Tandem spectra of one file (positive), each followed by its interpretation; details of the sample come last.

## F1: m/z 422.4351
55.0549 : 16 C4H7+
57.0705 : 29 C4H9+
60.0449 : 3 C2H6NO+
67.0545 : 7 C5H7+
69.0704 : 26 C5H9+
70.0654 : 3 C4H8N+
71.0860 : 18 C5H11+
74.0969 : 4 C4H12N+
79.0547 : 3 C6H7+
81.0700 : 6 C6H9+
83.0861 : 16 C6H11+
84.0809 : 3 C5H10N+
85.1014 : 8 C6H13+
95.0854 : 7 C7H11+
96.0808 : 4 C6H10N+
97.1016 : 12 C7H13+
109.1012 : 3 C8H13+
223.1792 : 4
228.2319 : 12 C14H30NO+
280.3010 : 4 C19H38N+
303.3320 : 3
422.4351 : 100 precursor
Identity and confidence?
The ion is C28H56NO+. Retention 7.2 min.

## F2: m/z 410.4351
55.0548 : 7 C4H7+
57.0704 : 23 C4H9+
71.0859 : 11 C5H11+
138.8520 : 6
159.9052 : 5
189.1048 : 7
214.2158 : 7 C13H28NO+
223.1698 : 17
410.4356 : 100 precursor
Identity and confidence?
The ion is C27H56NO+. Retention 7.2 min.
Candidates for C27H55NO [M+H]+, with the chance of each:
- N-dodecyl-N-tetradecylformamide, CCCCCCCCCCCCCCN(C=O)CCCCCCCCCCCC, p=14%
- N,N-di(tridecyl)formamide, CCCCCCCCCCCCCN(C=O)CCCCCCCCCCCCC, p=5%
- none of these, p=81%

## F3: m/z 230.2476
57.0705 : 100 C4H9+
69.0702 : 5 C5H9+
71.0860 : 71 C5H11+
72.9104 : 3
81.1076 : 3
85.1015 : 39 C6H13+
148.0735 : 4
148.0863 : 4
222.2201 : 9
230.2476 : 60 precursor
Best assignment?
The ion is C14H32NO+. Retention 7.3 min.

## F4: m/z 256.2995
55.0549 : 3 C4H7+
57.0705 : 20 C4H9+
60.0449 : 2
69.0703 : 5 C5H9+
70.0656 : 2
71.0861 : 25 C5H11+
83.0859 : 5 C6H11+
84.0816 : 2
100.1122 : 4 C6H14N+
137.9549 : 2
144.1744 : 24 C9H22N+
212.2364 : 2
256.2991 : 100 precursor
Which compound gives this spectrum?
The ion is C17H38N+. Class: Organonitrogen compounds. Retention 7.3 min.

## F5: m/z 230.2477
57.0705 : 100 C4H9+
71.0861 : 76 C5H11+
84.0343 : 5
85.1015 : 39 C6H13+
148.0866 : 7
177.1917 : 6
214.1495 : 5
222.8899 : 6
222.9108 : 7
230.2477 : 58 precursor
Identity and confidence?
The ion is C14H32NO+. Retention 7.4 min.

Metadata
Organism or sample type: Pseudomonas donghuensis
MS platform: Q Exactive HF
Strain: SVBP6
Genotype: wild type
Dataset: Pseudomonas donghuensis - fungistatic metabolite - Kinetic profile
